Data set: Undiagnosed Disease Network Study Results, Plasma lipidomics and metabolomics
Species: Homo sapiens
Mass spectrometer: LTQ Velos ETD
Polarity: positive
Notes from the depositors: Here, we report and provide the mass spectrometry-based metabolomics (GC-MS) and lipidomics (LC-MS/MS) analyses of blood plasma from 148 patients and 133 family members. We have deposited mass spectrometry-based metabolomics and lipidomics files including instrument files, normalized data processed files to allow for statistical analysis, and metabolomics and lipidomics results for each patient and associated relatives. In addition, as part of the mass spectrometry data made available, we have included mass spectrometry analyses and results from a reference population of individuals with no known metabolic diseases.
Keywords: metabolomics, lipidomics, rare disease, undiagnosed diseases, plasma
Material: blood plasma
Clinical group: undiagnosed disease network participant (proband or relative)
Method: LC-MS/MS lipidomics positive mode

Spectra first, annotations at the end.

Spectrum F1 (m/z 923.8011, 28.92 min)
597.4967	2%
599.5253	5% C36H71O6+
603.5386	3%
605.5351	4%
611.5858	5%
613.5499	15% C39H74NaO3+
617.4946	5%
619.5765	11% C42H76NaO+
625.5321	44%
626.5556	10%
627.5678	36%
628.5482	7%
639.5513	54% C37H76NaO6+
640.5806	14% C43H76O3+•
641.5482	100%
642.5473	17%
643.5668	7% C42H75O4+
653.5534	18%
654.5715	3%
655.5690	3%
667.6102	9%
669.6898	2%
Spectrum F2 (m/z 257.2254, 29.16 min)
93.0697	1% C7H9+
95.0852	4% C7H11+
105.0695	1% C8H9+
107.0852	2% C8H11+
109.1010	5% C8H13+
119.0854	1% C9H11+
121.1010	4% C9H13+
123.1166	2% C9H15+
133.1011	3% C10H13+
135.1168	9% C10H15+
145.1018	1% C11H13+
147.1168	12% C11H15+
149.1324	7% C11H17+
161.1324	13% C12H17+
163.1481	3% C12H19+
173.1323	1% C13H17+
175.1480	10% C13H19+
187.1481	3% C14H19+
189.1637	1% C14H21+
201.1637	5% C15H21+
215.1796	1% C16H23+
257.2263	100% C19H29+ (precursor)
Spectrum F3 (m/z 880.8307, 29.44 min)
551.5309	4%
577.5230	3%
578.6966	2%
579.5595	100%
597.5065	14% C36H69O6+
598.5455	15%
599.5327	24%
600.5247	12%
601.5537	4%
607.5638	46% C39H75O4+
623.5498	16%
624.5453	17%
625.5372	11% C38H73O6+
635.7028	3%
Spectrum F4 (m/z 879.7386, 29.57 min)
95.0853	2% C7H11+
109.1011	1% C8H13+
123.1169	1% C9H15+
184.0730	1%
239.2370	1% C16H31O+
263.2375	1% C18H31O+
265.2528	1% C18H33O+
283.2631	2% C18H35O2+
575.5030	9%
576.5049	2%
577.5189	9% C37H69O4+
578.5247	1%
580.5386	1%
597.4852	11%
598.4892	2%
599.5010	8%
600.5057	1%
601.5185	9%
606.5520	1%
622.4890	1%
623.5005	12% C39H68NaO4+
879.7399	100% C55H100NaO6+ (precursor)

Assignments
F1 (923.8011): Tentative composition C58H108NaO6+.
F2 (257.2254): Ion formula C19H29+; adduct and structure open. Class: Steroids and steroid derivatives. Estimated probability 1.00.
F3 (880.8307): Ion formula C55H110NO6+; adduct and structure open. Class: Glycerolipids.
F4 (879.7386): Ion C55H100NaO6+, likely [M+Na]+ of C55H100O6; structure open. Class: Glycerolipids. Estimated probability 0.98.
